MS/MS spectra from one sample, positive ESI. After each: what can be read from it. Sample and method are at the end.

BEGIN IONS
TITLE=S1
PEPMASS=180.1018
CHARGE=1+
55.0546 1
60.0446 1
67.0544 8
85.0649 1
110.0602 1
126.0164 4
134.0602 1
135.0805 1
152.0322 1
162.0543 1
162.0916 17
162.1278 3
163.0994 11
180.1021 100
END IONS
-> Ion C10H14NO2+, likely [M+H]+ of C10H13NO2; structure open. Confidence 0.81. Elutes at 435 s.

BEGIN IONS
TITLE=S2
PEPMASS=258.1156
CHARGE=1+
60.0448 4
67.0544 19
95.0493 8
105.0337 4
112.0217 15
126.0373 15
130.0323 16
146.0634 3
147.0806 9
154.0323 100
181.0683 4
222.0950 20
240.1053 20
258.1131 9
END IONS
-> Fragments: 240.1053 C12H18NO2S+, 222.0950 C12H16NOS+, 154.0323 C7H8NOS+, 67.0544 C5H7+. The ion is C12H20NO3S+. Confidence 0.92. Elutes at 479 s.

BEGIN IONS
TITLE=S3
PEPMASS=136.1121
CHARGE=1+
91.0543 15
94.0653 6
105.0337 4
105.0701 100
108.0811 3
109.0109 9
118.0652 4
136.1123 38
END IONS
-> Peaks explained: 105.0701 C8H9+, 94.0653 C6H8N+, 91.0543 C7H7+. The ion is C9H14N+. Confidence 1.00. Elutes at 501 s.

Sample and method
MS platform: Q Exactive HF
Study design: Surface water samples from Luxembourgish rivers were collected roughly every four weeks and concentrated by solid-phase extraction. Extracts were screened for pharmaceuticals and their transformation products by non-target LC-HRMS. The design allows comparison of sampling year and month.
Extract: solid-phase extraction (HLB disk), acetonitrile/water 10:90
Material: river surface water
Method: LC-HRMS Q Exactive HF, positive mode
Setting: river, Luxembourg monitoring
Data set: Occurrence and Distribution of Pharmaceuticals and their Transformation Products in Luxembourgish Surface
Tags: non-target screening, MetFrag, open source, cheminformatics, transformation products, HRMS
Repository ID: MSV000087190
